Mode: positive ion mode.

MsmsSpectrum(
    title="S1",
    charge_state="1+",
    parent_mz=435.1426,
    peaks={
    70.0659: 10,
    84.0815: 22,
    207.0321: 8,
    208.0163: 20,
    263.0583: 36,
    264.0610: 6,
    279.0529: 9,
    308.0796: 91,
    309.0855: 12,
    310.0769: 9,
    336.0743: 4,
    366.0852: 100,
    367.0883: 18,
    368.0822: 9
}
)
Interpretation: Level 2: C20H23ClN4O5 | [M+H]+ | Cn1cc(C2=NC(C)(C(=O)NC(C(=O)O)C3CCCN3)CO2)c2c(O)cc(Cl)cc21. tR 7.8 min.
Fragment ions: 308.0796 = C17H12N2O4+•; 263.0583 = C13H12ClN2O2+ (loss of C7H12N2O3); 208.0163 = C10H7ClNO2+; 207.0321 = C10H8ClN2O+; 84.0815 = C5H10N+; 70.0659 = C4H8N+ pyrrolinium (proline/pyrrolidine immonium)

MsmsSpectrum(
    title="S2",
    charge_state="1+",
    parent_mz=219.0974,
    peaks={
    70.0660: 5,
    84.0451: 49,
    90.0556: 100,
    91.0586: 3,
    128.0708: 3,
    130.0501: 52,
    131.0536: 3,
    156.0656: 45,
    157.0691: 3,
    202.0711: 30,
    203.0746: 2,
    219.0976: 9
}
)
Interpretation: The ion is C8H15N2O5+. Class: Carboxylic acids and derivatives. Estimated probability 1.00. tR 7.8 min.
Fragment ions: 219.0976 = precursor; 202.0711 = C8H12NO5+ (loss of NH3); 156.0656 = C7H10NO3+ (loss of CH5NO2); 130.0501 = C5H8NO3+ (loss of C3H7NO2); 90.0556 = C3H8NO2+ (loss of C5H7NO3); 84.0451 = C4H6NO+ (loss of C4H9NO4); 70.0660 = C4H8N+ (loss of C4H7NO5)

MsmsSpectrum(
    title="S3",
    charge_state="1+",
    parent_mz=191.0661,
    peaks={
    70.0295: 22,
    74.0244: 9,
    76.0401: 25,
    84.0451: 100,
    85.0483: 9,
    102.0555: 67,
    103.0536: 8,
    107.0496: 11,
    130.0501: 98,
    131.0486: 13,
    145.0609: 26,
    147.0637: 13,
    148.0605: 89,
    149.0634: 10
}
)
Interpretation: C6H11N2O5+; most likely C6H10N2O5 as [M+H]+. No structure assigned. Estimated probability 0.97. tR 7.8 min.
Fragment ions: 148.0605 = C5H10NO4+ (loss of HNCO); 145.0609 = C5H9N2O3+ (loss of CH2O2); 130.0501 = C5H8NO3+ (loss of CH3NO2); 102.0555 = C4H8NO2+ (loss of C2H3NO3); 84.0451 = C4H6NO+ (loss of C2H5NO4); 76.0401 = C2H6NO2+ (loss of C4H5NO3); 74.0244 = C2H4NO2+ (loss of C4H7NO3); 70.0295 = C3H4NO+ (loss of C3H7NO4)
Structure candidates for C6H10N2O5 [M+H]+, most likely first: N-carbamyl-glutamine, NC(=O)NC(CCC(=O)O)C(=O)O, p=0.25; other, p=0.75

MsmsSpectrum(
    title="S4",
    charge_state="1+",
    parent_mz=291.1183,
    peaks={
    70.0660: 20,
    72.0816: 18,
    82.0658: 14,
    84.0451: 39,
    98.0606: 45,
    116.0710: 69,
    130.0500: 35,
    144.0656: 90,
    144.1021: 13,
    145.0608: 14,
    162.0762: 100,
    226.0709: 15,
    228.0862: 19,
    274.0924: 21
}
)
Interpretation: C11H19N2O7+; most likely C11H18N2O7 as [M+H]+. No structure assigned. Class: Carboxylic acids and derivatives. Estimated probability 0.98. tR 7.9 min.
Fragment ions: 274.0924 = C11H16NO7+ (loss of NH3); 226.0709 = C10H12NO5+ (loss of CH7NO2); 162.0762 = C6H12NO4+ (loss of C5H7NO3); 145.0608 = C5H9N2O3+ (loss of C6H10O4); 144.1021 = C7H14NO2+ (loss of C4H5NO5); 144.0656 = C6H10NO3+ (loss of C5H9NO4); 130.0500 = C5H8NO3+ (loss of C6H11NO4); 116.0710 = C5H10NO2+ (loss of C6H9NO5); 98.0606 = C5H8NO+ (loss of C6H11NO6); 84.0451 = C4H6NO+; 82.0658 = C5H8N+; 72.0816 = C4H10N+; 70.0660 = C4H8N+

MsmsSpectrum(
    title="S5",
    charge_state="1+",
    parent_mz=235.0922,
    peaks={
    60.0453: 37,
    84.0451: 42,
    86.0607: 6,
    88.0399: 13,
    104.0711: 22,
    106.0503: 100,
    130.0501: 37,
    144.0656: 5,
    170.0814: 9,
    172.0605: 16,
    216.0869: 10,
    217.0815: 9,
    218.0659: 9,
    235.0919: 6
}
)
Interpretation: C8H15N2O6+; most likely C8H14N2O6 as [M+H]+. No structure assigned. Class: Carboxylic acids and derivatives. Estimated probability 0.97. tR 7.9 min.
Fragment ions: 235.0919 = precursor; 218.0659 = C8H12NO6+ (loss of NH3); 172.0605 = C7H10NO4+ (loss of CH5NO2); 144.0656 = C6H10NO3+ (loss of C2H5NO3); 130.0501 = C5H8NO3+ (loss of C3H7NO3); 106.0503 = C3H8NO3+ (loss of C5H7NO3); 104.0711 = C4H10NO2+ (loss of C4H5NO4); 88.0399 = C3H6NO2+ (loss of C5H9NO4); 86.0607 = C4H8NO+ (loss of C4H7NO5); 84.0451 = C4H6NO+ (loss of C4H9NO5); 60.0453 = C2H6NO+ (loss of C6H9NO5)
Structure candidates for C8H14N2O6 [M+H]+, most likely first: NC(CCC(=O)NC(CO)C(=O)O)C(=O)O, p=0.55; other, p=0.45

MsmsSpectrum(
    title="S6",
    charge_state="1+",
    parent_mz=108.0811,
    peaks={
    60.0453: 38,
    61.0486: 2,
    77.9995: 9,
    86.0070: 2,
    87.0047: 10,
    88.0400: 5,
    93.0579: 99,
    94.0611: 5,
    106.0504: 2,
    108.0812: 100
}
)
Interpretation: C7H10N+; most likely C7H9N as [M+H]+. No structure assigned. Estimated probability 0.96. tR 7.9 min.
Fragment ions: 108.0812 = precursor; 93.0579 = C6H7N+•
Structure candidates for C7H9N [M+H]+, most likely first: N-Methylaniline, CNc1ccccc1, p=0.12; 4-ethylpyridine, CCc1ccncc1, p=0.06; o-Toluidine, Cc1ccccc1N, p=0.06; 3-ethylpyridine, CCc1cccnc1, p=0.05; other, p=0.71

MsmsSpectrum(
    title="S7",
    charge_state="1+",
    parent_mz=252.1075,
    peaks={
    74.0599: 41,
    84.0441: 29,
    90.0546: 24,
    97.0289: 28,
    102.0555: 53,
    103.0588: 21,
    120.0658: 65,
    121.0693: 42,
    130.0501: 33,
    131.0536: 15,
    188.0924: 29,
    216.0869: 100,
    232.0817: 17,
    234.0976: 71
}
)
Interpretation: C9H18NO7+; most likely C9H17NO7 as [M+H]+. No structure assigned. Estimated probability 0.97. tR 8.0 min.
Fragment ions: 234.0976 = C9H16NO6+ (loss of H2O); 216.0869 = C9H14NO5+ (loss of 2 H2O); 188.0924 = C8H14NO4+ (loss of CH2O2 + H2O); 130.0501 = C5H8NO3+ (loss of C4H10O4); 120.0658 = C4H10NO3+ (loss of C5H8O4); 102.0555 = C4H8NO2+ (loss of C5H10O5); 97.0289 = C5H5O2+ (loss of C4H13NO5); 90.0546 = C3H8NO2+ (loss of C6H10O5); 84.0441 = C4H6NO+ (loss of C5H12O6); 74.0599 = C3H8NO+ (loss of C6H10O6)
Structure candidates for C9H17NO7 [M+H]+, most likely first: CC(O)C(NC(=O)CC(O)C(O)CO)C(=O)O (in silico), p=0.05; CC(O)C(NC(=O)C(O)C(O)C(C)O)C(=O)O (in silico), p=0.05; CC(O)C(NC1OC(CO)C(O)C1O)C(=O)O, p=0.04; other, p=0.86

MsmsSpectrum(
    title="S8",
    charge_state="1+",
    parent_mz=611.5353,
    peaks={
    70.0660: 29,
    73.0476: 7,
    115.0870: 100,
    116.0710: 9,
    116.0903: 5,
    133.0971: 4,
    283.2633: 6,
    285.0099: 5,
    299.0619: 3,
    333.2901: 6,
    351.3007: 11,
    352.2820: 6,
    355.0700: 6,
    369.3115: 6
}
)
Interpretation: C36H71N2O5+; most likely C36H70N2O5 as [M+H]+. No structure assigned. Class: Carboxylic acids and derivatives. Estimated probability 0.97. tR 8.0 min.
Fragment ions: 369.3115 = C21H41N2O3+; 283.2633 = C18H35O2+; 116.0710 = C5H10NO2+; 115.0870 = C5H11N2O+; 70.0660 = C4H8N+
Structure candidates for C36H70N2O5 [M+H]+, most likely first: CCCCCCCCCCCCCC(CC(=O)NC(CCCN)C(=O)O)OC(=O)CCCCCCCCCCCC(C)C (in silico), p=0.08; CC(C)CCCCCCCCCCCC(=O)OC(CCCCCCCCCCC(C)C)CC(=O)NC(CCCN)C(=O)O (in silico), p=0.03; other, p=0.89

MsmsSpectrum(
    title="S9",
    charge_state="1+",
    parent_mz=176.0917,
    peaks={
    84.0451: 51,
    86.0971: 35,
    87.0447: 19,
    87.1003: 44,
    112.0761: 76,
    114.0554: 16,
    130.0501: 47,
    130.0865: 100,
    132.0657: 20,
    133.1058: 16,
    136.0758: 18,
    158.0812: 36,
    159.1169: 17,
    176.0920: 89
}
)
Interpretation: C7H14NO4+; most likely C7H13NO4 as [M+H]+. No structure assigned. Class: Carboxylic acids and derivatives. Estimated probability 0.93. tR 8.0 min.
Fragment ions: 176.0920 = precursor; 158.0812 = C7H12NO3+ (loss of H2O); 132.0657 = C5H10NO3+ (loss of C2H4O); 130.0865 = C6H12NO2+ (loss of CH2O2); 130.0501 = C5H8NO3+ (loss of C2H6O); 114.0554 = C5H8NO2+ (loss of C2H6O2); 112.0761 = C6H10NO+ (loss of CH2O2 + H2O); 87.0447 = C4H7O2+ (loss of C3H7NO2); 86.0971 = C5H12N+ (loss of C2H2O4); 84.0451 = C4H6NO+ (loss of C3H8O3)

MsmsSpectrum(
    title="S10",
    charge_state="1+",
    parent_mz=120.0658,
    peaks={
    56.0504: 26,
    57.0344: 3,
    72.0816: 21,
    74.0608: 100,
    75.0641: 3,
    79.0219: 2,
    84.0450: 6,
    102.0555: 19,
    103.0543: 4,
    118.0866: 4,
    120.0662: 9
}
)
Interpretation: The ion is C4H10NO3+. Class: Carboxylic acids and derivatives. Estimated probability 1.00. Possibly an in-source product of S7. tR 8.0 min.
Fragment ions: 120.0662 = precursor; 102.0555 = C4H8NO2+ (loss of H2O); 84.0450 = C4H6NO+ (loss of 2 H2O); 74.0608 = C3H8NO+ (loss of CH2O2); 56.0504 = C3H6N+ (loss of CH2O2 + H2O)

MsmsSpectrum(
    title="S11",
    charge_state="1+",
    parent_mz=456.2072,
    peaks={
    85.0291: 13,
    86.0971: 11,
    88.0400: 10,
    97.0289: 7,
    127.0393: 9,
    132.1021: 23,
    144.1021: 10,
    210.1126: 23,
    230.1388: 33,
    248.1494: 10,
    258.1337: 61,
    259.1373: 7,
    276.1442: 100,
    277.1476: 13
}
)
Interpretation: C18H34NO12+; most likely C18H33NO12 as [M+H]+. No structure assigned. Estimated probability 0.98. tR 8.0 min.
Fragment ions: 276.1442 = C12H22NO6+ (loss of C6H12O6); 258.1337 = C12H20NO5+ (loss of C6H14O7); 248.1494 = C11H22NO5+; 230.1388 = C11H20NO4+; 210.1126 = C11H16NO3+; 144.1021 = C7H14NO2+; 132.1021 = C6H14NO2+; 127.0393 = C6H7O3+; 97.0289 = C5H5O2+; 88.0400 = C3H6NO2+; 86.0971 = C5H12N+; 85.0291 = C4H5O2+
Structure candidates for C18H33NO12 [M+H]+, most likely first: CC(C)CC(NCC1(O)OCC(O)C(OC2OC(CO)C(O)C(O)C2O)C1O)C(=O)O, p=0.23; CC(C)CC(NCC1(O)OC(CO)C(OC2OC(CO)C(O)C(O)C2O)C1O)C(=O)O, p=0.13; other, p=0.64

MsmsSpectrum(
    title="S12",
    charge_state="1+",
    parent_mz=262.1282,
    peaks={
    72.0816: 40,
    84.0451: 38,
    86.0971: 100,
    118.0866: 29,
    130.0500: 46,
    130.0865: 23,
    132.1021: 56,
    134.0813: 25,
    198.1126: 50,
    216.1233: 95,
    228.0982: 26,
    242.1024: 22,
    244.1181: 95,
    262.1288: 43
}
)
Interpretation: The ion is C11H20NO6+. Class: Carboxylic acids and derivatives. Estimated probability 0.99. tR 8.0 min.
Fragment ions: 262.1288 = precursor; 244.1181 = C11H18NO5+ (loss of H2O); 216.1233 = C10H18NO4+ (loss of CH2O2); 198.1126 = C10H16NO3+ (loss of CH2O2 + H2O); 134.0813 = C5H12NO3+ (loss of C6H8O3); 132.1021 = C6H14NO2+ (loss of C5H6O4); 130.0865 = C6H12NO2+ (loss of C5H8O4); 130.0500 = C5H8NO3+ (loss of C6H12O3); 118.0866 = C5H12NO2+ (loss of C6H8O4); 86.0971 = C5H12N+ (loss of C6H8O6); 84.0451 = C4H6NO+ (loss of C7H14O5); 72.0816 = C4H10N+ (loss of C7H10O6)

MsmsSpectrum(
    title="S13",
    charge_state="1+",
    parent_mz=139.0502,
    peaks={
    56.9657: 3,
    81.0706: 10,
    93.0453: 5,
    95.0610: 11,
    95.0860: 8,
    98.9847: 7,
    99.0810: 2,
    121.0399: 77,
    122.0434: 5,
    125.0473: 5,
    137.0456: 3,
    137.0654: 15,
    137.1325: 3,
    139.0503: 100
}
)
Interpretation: C6H7N2O2+; most likely C6H6N2O2 as [M+H]+. No structure assigned. Estimated probability 0.96. tR 8.0 min.
Fragment ions: 139.0503 = precursor; 121.0399 = C6H5N2O+ (loss of H2O); 95.0610 = C5H7N2+ (loss of CO2); 93.0453 = C5H5N2+ (loss of CH2O2)
Structure candidates for C6H6N2O2 [M+H]+, most likely first: 2-aminonicotinic acid, Nc1ncccc1C(=O)O, p=0.13; Nicoxamat, O=C(NO)c1cccnc1, p=0.07; Urocanic acid, O=C(O)C=Cc1cnc[nH]1, p=0.06; other, p=0.74

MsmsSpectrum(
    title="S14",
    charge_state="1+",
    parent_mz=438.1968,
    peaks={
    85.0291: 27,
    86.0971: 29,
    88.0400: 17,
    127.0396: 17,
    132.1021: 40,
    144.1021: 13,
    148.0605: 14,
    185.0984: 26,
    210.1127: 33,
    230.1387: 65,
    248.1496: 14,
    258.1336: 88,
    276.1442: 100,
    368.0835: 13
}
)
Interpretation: The ion is C18H32NO11+. Estimated probability 0.92. tR 8.0 min.
Fragment ions: 276.1442 = C12H22NO6+ (loss of C6H10O5); 258.1336 = C12H20NO5+ (loss of C6H12O6); 248.1496 = C11H22NO5+ (loss of C7H10O6); 230.1387 = C11H20NO4+; 210.1127 = C11H16NO3+; 148.0605 = C5H10NO4+; 144.1021 = C7H14NO2+; 132.1021 = C6H14NO2+; 127.0396 = C6H7O3+; 88.0400 = C3H6NO2+; 86.0971 = C5H12N+; 85.0291 = C4H5O2+
Structure candidates for C18H33NO12 [M+H-H2O]+, most likely first: CC(C)CC(NCC1(O)OC(CO)C(OC2OC(CO)C(O)C(O)C2O)C1O)C(=O)O, p=0.10; CC(C)CC(NCC1(O)OCC(O)C(OC2OC(CO)C(O)C(O)C2O)C1O)C(=O)O, p=0.04; other, p=0.86

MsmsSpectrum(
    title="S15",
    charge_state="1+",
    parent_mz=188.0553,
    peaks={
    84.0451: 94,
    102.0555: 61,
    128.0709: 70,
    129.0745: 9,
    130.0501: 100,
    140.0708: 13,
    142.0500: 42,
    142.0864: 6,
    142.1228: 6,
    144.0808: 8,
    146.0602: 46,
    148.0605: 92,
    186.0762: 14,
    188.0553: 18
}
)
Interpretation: C7H10NO5+; most likely C7H9NO5 as [M+H]+. No structure assigned. Class: Carboxylic acids and derivatives. Estimated probability 0.84. tR 8.1 min.
Fragment ions: 188.0553 = precursor; 142.0500 = C6H8NO3+ (loss of CH2O2); 130.0501 = C5H8NO3+ (loss of C2H2O2); 102.0555 = C4H8NO2+ (loss of C3H2O3); 84.0451 = C4H6NO+ (loss of C3H4O4)
Structure candidates, most likely first: 2-(2-oxoethenylamino)pentanedioic acid, O=C=CNC(CCC(=O)O)C(=O)O as [M+H]+, p=0.44; 2-[(2-hydroxyacetyl)amino]pentanedioic acid, O=C(O)CCC(NC(=O)CO)C(=O)O as [M+H-H2O]+ (in silico), p=0.03; other, p=0.53

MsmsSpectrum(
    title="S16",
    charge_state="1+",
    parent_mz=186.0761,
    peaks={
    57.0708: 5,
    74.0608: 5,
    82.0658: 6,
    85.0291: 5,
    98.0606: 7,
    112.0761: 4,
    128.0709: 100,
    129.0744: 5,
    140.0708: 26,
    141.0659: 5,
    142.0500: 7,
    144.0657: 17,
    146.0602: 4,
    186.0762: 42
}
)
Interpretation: The ion is C8H12NO4+. Estimated probability 1.00. tR 8.1 min.
Fragment ions: 186.0762 = precursor; 144.0657 = C6H10NO3+ (loss of C2H2O); 142.0500 = C6H8NO3+ (loss of C2H4O); 140.0708 = C7H10NO2+ (loss of CH2O2); 128.0709 = C6H10NO2+ (loss of C2H2O2); 98.0606 = C5H8NO+ (loss of C3H4O3); 85.0291 = C4H5O2+ (loss of C4H7NO2); 82.0658 = C5H8N+ (loss of C3H4O4); 74.0608 = C3H8NO+ (loss of C5H4O3); 57.0708 = C4H9+ (loss of C4H3NO4)

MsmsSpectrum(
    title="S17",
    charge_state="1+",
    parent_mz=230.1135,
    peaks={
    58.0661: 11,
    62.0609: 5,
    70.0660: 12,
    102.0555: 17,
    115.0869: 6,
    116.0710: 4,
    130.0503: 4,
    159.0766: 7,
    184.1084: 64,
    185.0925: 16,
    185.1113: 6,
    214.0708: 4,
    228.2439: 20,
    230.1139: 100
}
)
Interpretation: The ion is C9H16N3O4+. Estimated probability 0.98. tR 8.1 min.
Fragment ions: 230.1139 = precursor; 185.0925 = C8H13N2O3+ (loss of CH3NO); 184.1084 = C8H14N3O2+ (loss of CH2O2); 159.0766 = C6H11N2O3+ (loss of C3H5NO); 130.0503 = C5H8NO3+ (loss of C4H8N2O); 116.0710 = C5H10NO2+ (loss of C4H6N2O2); 115.0869 = C5H11N2O+ (loss of C4H5NO3); 102.0555 = C4H8NO2+ (loss of C5H8N2O2); 70.0660 = C4H8N+ (loss of C5H8N2O4); 62.0609 = C2H8NO+ (loss of C7H8N2O3); 58.0661 = C3H8N+ (loss of C6H8N2O4)

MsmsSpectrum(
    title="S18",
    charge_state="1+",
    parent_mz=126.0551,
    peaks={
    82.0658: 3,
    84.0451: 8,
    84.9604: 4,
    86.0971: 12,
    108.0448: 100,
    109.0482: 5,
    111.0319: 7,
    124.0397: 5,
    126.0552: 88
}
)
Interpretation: The ion is C6H8NO2+. Estimated probability 1.00. tR 8.1 min.
Fragment ions: 126.0552 = precursor; 108.0448 = C6H6NO+ (loss of H2O); 84.0451 = C4H6NO+ (loss of C2H2O)

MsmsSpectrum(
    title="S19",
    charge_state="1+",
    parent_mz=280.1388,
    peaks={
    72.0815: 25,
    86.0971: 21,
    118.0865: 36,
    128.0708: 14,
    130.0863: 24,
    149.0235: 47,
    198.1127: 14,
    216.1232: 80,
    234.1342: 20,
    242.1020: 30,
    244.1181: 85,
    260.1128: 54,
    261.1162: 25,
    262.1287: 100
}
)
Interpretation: C11H22NO7+; most likely C11H21NO7 as [M+H]+. No structure assigned. Estimated probability 0.99. tR 8.1 min.
Fragment ions: 262.1287 = C11H20NO6+ (loss of H2O); 244.1181 = C11H18NO5+ (loss of 2 H2O); 234.1342 = C10H20NO5+ (loss of CH2O2); 216.1232 = C10H18NO4+ (loss of CH2O2 + H2O); 198.1127 = C10H16NO3+ (loss of CH6O4); 149.0235 = C8H5O3+ (loss of C3H17NO4); 130.0863 = C6H12NO2+ (loss of C5H10O5); 128.0708 = C6H10NO2+ (loss of C5H12O5); 118.0865 = C5H12NO2+ (loss of C6H10O5); 86.0971 = C5H12N+ (loss of C6H10O7); 72.0815 = C4H10N+
Structure candidates for C11H21NO7 [M+H]+, most likely first: N-(1-deoxy-fructopyranos-1-yl)-valine betaine, CC(C)C(NCC1(O)OCC(O)C(O)C1O)C(=O)O, p=0.16; CC(C)C(NCC(=O)C(O)C(O)C(O)CO)C(=O)O, p=0.16; N-(1-Deoxy-1-fructosyl)valine, CC(C)C(NCC1(O)OC(CO)C(O)C1O)C(=O)O, p=0.14; CC(C)C(N)C(=O)OCC1(O)OC(CO)C(O)C1O, p=0.04; CC(C)C(N)C(=O)OCC(=O)C(O)C(O)C(O)CO, p=0.03; other, p=0.47

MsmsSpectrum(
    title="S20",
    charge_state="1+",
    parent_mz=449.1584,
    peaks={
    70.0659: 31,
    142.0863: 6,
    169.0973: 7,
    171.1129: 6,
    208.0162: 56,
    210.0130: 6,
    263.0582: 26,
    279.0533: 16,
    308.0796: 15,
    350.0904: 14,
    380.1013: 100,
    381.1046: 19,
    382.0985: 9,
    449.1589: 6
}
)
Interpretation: C21H26ClN4O5+; most likely C21H25ClN4O5 as [M+H]+. No structure assigned. Estimated probability 0.97. tR 8.1 min.
Fragment ions: 449.1589 = precursor; 380.1013 = C17H19ClN3O5+ (loss of C4H7N); 350.0904 = C16H17ClN3O4+ (loss of C5H9NO); 279.0533 = C13H12ClN2O3+ (loss of C8H14N2O2); 263.0582 = C13H12ClN2O2+ (loss of C8H14N2O3); 208.0162 = C10H7ClNO2+; 171.1129 = C8H15N2O2+; 169.0973 = C8H13N2O2+; 142.0863 = C7H12NO2+; 70.0659 = C4H8N+
Structure candidates for C21H25ClN4O5 [M+H]+, most likely first: COC(=O)C(NC(=O)C1(C)COC(c2cn(C)c3cc(Cl)cc(O)c23)=N1)C1CCCN1 (in silico), p=0.16; other, p=0.84

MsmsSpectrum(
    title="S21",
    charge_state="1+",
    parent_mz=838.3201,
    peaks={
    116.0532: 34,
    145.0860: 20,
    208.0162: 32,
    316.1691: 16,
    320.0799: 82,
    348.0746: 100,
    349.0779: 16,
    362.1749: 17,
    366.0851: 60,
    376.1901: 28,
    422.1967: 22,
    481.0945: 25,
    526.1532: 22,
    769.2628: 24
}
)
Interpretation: No annotation. tR 8.2 min.

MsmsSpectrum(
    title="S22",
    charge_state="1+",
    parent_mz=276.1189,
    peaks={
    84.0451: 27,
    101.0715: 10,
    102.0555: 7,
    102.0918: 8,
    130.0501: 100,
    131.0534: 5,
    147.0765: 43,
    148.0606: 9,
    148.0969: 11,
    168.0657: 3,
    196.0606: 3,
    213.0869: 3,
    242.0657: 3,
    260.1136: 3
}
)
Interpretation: The ion is C10H18N3O6+. Estimated probability 1.00. tR 8.2 min.
Fragment ions: 148.0969 = C6H14NO3+ (loss of C4H4N2O3); 148.0606 = C5H10NO4+ (loss of C5H8N2O2); 147.0765 = C5H11N2O3+ (loss of C5H7NO3); 130.0501 = C5H8NO3+ (loss of C5H10N2O3); 102.0918 = C5H12NO+ (loss of C5H6N2O5); 102.0555 = C4H8NO2+ (loss of C6H10N2O4); 101.0715 = C4H9N2O+ (loss of C6H9NO5); 84.0451 = C4H6NO+ (loss of C6H12N2O5)

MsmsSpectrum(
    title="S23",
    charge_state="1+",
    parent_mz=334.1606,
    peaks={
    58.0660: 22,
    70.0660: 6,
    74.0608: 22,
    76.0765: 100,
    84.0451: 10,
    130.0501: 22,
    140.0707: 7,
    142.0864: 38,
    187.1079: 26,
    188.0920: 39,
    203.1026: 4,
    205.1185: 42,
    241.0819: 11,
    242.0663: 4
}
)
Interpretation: C13H24N3O7+; most likely C13H23N3O7 as [M+H]+. No structure assigned. Estimated probability 0.98. tR 8.2 min.
Fragment ions: 241.0819 = C10H13N2O5+ (loss of C3H11NO2); 205.1185 = C8H17N2O4+ (loss of C5H7NO3); 203.1026 = C8H15N2O4+ (loss of C5H9NO3); 188.0920 = C8H14NO4+ (loss of C5H10N2O3); 187.1079 = C8H15N2O3+ (loss of C5H9NO4); 142.0864 = C7H12NO2+ (loss of C6H12N2O5); 140.0707 = C7H10NO2+ (loss of C6H14N2O5); 130.0501 = C5H8NO3+; 84.0451 = C4H6NO+; 76.0765 = C3H10NO+; 74.0608 = C3H8NO+; 70.0660 = C4H8N+; 58.0660 = C3H8N+
Structure candidates for C13H23N3O7 [M+H]+, most likely first: CC(CO)NC(=O)CCC(NC(=O)CCC(N)C(=O)O)C(=O)O (in silico), p=0.19; other, p=0.81

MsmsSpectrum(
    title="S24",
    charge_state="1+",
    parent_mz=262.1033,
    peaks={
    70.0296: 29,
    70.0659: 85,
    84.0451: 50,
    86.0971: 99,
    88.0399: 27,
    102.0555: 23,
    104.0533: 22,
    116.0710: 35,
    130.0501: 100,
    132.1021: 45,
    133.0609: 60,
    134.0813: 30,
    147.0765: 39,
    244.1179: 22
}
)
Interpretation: C9H16N3O6+; most likely C9H15N3O6 as [M+H]+. No structure assigned. Estimated probability 0.98. tR 8.2 min.
Fragment ions: 147.0765 = C5H11N2O3+ (loss of C4H5NO3); 134.0813 = C5H12NO3+ (loss of C4H4N2O3); 133.0609 = C4H9N2O3+ (loss of C5H7NO3); 132.1021 = C6H14NO2+ (loss of C3H2N2O4); 130.0501 = C5H8NO3+ (loss of C4H8N2O3); 116.0710 = C5H10NO2+ (loss of C4H6N2O4); 102.0555 = C4H8NO2+ (loss of C5H8N2O4); 88.0399 = C3H6NO2+ (loss of C6H10N2O4); 86.0971 = C5H12N+ (loss of C4H4N2O6); 84.0451 = C4H6NO+ (loss of C5H10N2O5); 70.0659 = C4H8N+ (loss of C5H8N2O6); 70.0296 = C3H4NO+ (loss of C6H12N2O5)
Structure candidates for C9H15N3O6 [M+H]+, most likely first: gamma-Glutamylasparagine, NC(=O)CC(NC(=O)CCC(N)C(=O)O)C(=O)O, p=0.16; aspartylglutamine, NC(=O)CCC(NC(=O)C(N)CC(=O)O)C(=O)O, p=0.08; NC(=O)CCC(NC(=O)CC(N)C(=O)O)C(=O)O, p=0.07; other, p=0.69

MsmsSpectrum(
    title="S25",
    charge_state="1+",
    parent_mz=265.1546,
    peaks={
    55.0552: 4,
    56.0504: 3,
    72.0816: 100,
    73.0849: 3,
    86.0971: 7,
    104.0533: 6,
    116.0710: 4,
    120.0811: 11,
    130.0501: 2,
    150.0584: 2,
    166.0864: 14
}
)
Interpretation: Neutral formula C14H20N2O3 ([M+H]+); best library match Valylphenylalanine, SMILES O=C(O)C(Cc1ccccc1)NC(=O)C(N)C(C)C. Belongs to Organic acids and derivatives / Carboxylic acids and derivatives. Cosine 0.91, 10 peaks. tR 8.3 min.
Fragment ions: 166.0864 = C9H12NO2+ (loss of C5H9NO); 120.0811 = C8H10N+ phenylalanine immonium; 116.0710 = C5H10NO2+ (loss of C9H11NO); 86.0971 = C5H12N+ (loss of C9H9NO3); 72.0816 = C4H10N+ valine immonium; 56.0504 = C3H6N+; 55.0552 = C4H7+

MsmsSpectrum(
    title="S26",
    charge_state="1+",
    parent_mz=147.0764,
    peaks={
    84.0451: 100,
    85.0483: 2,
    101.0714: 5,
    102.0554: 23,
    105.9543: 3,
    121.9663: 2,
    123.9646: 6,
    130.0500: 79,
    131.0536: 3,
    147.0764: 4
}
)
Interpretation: Level 2: Glutamine | C5H10N2O3 | [M+H]+ | NC(=O)CCC(N)C(=O)O. Compound class: Organic acids and derivatives > Carboxylic acids and derivatives. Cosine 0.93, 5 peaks. tR 8.3 min.
Fragment ions: 147.0764 = precursor; 130.0500 = C5H8NO3+ (loss of NH3); 102.0554 = C4H8NO2+ (loss of CH3NO); 101.0714 = C4H9N2O+ (loss of CH2O2); 84.0451 = C4H6NO+ (loss of CH5NO2)

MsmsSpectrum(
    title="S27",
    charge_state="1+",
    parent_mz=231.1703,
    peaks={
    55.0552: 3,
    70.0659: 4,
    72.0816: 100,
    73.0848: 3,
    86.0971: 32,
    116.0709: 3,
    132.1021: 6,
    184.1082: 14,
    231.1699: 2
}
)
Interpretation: C11H23N2O3+; most likely C11H22N2O3 as [M+H]+. No structure assigned. Class: Carboxylic acids and derivatives. Estimated probability 0.98. tR 8.3 min.
Fragment ions: 231.1699 = precursor; 132.1021 = C6H14NO2+ (loss of C5H9NO); 86.0971 = C5H12N+ (loss of C6H11NO3); 72.0816 = C4H10N+ (loss of C7H13NO3); 70.0659 = C4H8N+ (loss of C7H15NO3)
Structure candidates for C11H22N2O3 [M+H]+, most likely first: Valylleucine, CC(C)CC(NC(=O)C(N)C(C)C)C(=O)O, p=0.08; ValylIsoleucine, CCC(C)C(NC(=O)C(N)C(C)C)C(=O)O, p=0.05; other, p=0.87

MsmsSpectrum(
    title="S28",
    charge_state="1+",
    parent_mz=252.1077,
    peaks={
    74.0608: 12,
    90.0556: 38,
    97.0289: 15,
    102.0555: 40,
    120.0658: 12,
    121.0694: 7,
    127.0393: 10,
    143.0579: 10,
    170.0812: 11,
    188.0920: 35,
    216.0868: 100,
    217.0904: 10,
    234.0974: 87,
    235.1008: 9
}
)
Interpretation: C9H18NO7+; most likely C9H17NO7 as [M+H]+. No structure assigned. Class: Carboxylic acids and derivatives. Estimated probability 0.98. tR 8.3 min.
Fragment ions: 234.0974 = C9H16NO6+ (loss of H2O); 216.0868 = C9H14NO5+ (loss of 2 H2O); 188.0920 = C8H14NO4+ (loss of CH2O2 + H2O); 170.0812 = C8H12NO3+ (loss of CH6O4); 127.0393 = C6H7O3+ (loss of C3H11NO4); 120.0658 = C4H10NO3+ (loss of C5H8O4); 102.0555 = C4H8NO2+ (loss of C5H10O5); 97.0289 = C5H5O2+ (loss of C4H13NO5); 90.0556 = C3H8NO2+ (loss of C6H10O5); 74.0608 = C3H8NO+ (loss of C6H10O6)
Structure candidates for C9H17NO7 [M+H]+, most likely first: N-(1-Deoxy-1-fructosyl)alanine, CC(NCC1(O)OC(CO)C(O)C1O)C(=O)O, p=0.17; N-(1-deoxy-fructopyranos-1-yl)-alanine betaine, CC(NCC1(O)OCC(O)C(O)C1O)C(=O)O, p=0.11; CC(NCC(=O)C(O)C(O)C(O)CO)C(=O)O, p=0.06; CC(NC(C=O)C(O)C(O)C(O)CO)C(=O)O, p=0.04; CC(NC1(CO)OCC(O)C(O)C1O)C(=O)O, p=0.04; other, p=0.58

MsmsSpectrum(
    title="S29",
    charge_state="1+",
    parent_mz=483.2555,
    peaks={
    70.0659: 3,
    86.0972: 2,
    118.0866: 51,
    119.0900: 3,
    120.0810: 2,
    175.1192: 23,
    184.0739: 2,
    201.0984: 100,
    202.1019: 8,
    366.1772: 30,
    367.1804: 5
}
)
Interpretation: No annotation. tR 8.3 min.

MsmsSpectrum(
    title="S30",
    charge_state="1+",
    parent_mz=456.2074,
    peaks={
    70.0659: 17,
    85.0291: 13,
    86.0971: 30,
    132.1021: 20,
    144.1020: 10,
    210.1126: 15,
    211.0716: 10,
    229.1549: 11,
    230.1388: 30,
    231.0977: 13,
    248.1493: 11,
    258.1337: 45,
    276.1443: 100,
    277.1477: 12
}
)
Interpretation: C18H34NO12+; most likely C18H33NO12 as [M+H]+. No structure assigned. Estimated probability 0.95. tR 8.4 min.
Fragment ions: 276.1443 = C12H22NO6+ (loss of C6H12O6); 258.1337 = C12H20NO5+ (loss of C6H14O7); 248.1493 = C11H22NO5+; 230.1388 = C11H20NO4+; 210.1126 = C11H16NO3+; 144.1020 = C7H14NO2+; 132.1021 = C6H14NO2+; 86.0971 = C5H12N+; 85.0291 = C4H5O2+; 70.0659 = C4H8N+
Structure candidates for C18H33NO12 [M+H]+, most likely first: CC(C)CC(NCC1(O)OCC(O)C(OC2OC(CO)C(O)C(O)C2O)C1O)C(=O)O, p=0.23; CC(C)CC(NCC1(O)OC(CO)C(OC2OC(CO)C(O)C(O)C2O)C1O)C(=O)O, p=0.13; other, p=0.64

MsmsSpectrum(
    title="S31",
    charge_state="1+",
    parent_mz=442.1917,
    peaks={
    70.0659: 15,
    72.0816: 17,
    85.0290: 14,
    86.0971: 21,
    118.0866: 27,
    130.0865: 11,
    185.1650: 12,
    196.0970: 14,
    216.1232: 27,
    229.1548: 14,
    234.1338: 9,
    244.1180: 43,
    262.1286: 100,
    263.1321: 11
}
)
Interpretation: C17H32NO12+; most likely C17H31NO12 as [M+H]+. No structure assigned. Estimated probability 0.95. tR 8.4 min.
Fragment ions: 262.1286 = C11H20NO6+ (loss of C6H12O6); 244.1180 = C11H18NO5+ (loss of C6H14O7); 234.1338 = C10H20NO5+; 216.1232 = C10H18NO4+; 196.0970 = C10H14NO3+; 130.0865 = C6H12NO2+; 118.0866 = C5H12NO2+; 86.0971 = C5H12N+; 85.0290 = C4H5O2+; 72.0816 = C4H10N+; 70.0659 = C4H8N+

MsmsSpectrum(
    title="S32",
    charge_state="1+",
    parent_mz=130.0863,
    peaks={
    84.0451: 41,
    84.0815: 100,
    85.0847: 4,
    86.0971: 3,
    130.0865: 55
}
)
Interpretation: Neutral formula C6H11NO2 ([M+H]+); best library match Pipecolic acid, SMILES C1(C(=O)O)CCCCN1. Compound class: Carboxylic acids and derivatives. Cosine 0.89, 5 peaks. tR 8.4 min.
Fragment ions: 130.0865 = precursor; 84.0815 = C5H10N+ tetrahydropyridinium (piperidine type); 84.0451 = C4H6NO+ (loss of C2H6O)

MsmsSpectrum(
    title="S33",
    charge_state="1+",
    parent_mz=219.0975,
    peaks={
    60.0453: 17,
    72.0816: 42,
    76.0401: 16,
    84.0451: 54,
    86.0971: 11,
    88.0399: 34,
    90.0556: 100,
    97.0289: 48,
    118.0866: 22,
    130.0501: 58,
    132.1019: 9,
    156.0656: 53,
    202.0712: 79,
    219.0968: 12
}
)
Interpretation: C8H15N2O5+; most likely C8H14N2O5 as [M+H]+. No structure assigned. Class: Carboxylic acids and derivatives. Estimated probability 0.93. tR 8.4 min.
Fragment ions: 219.0968 = precursor; 202.0712 = C8H12NO5+ (loss of NH3); 156.0656 = C7H10NO3+ (loss of CH5NO2); 132.1019 = C6H14NO2+ (loss of C2HNO3); 130.0501 = C5H8NO3+ (loss of C3H7NO2); 118.0866 = C5H12NO2+ (loss of C3H3NO3); 97.0289 = C5H5O2+ (loss of C3H10N2O3); 90.0556 = C3H8NO2+ (loss of C5H7NO3); 88.0399 = C3H6NO2+ (loss of C5H9NO3); 86.0971 = C5H12N+ (loss of C3H3NO5); 84.0451 = C4H6NO+ (loss of C4H9NO4); 76.0401 = C2H6NO2+ (loss of C6H9NO3); 72.0816 = C4H10N+ (loss of C4H5NO5); 60.0453 = C2H6NO+ (loss of C6H9NO4)
Structure candidates for C8H14N2O5 [M+H]+, most likely first: CC(NC(=O)CCC(N)C(=O)O)C(=O)O, p=0.35; other, p=0.65

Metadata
Species: Streptomyces nojiriensis
Mass spectrometer: Q Exactive HF
Sample: material: culture extract; genome: CP071139; genotype: wild type; strain: JCM 3382
Study: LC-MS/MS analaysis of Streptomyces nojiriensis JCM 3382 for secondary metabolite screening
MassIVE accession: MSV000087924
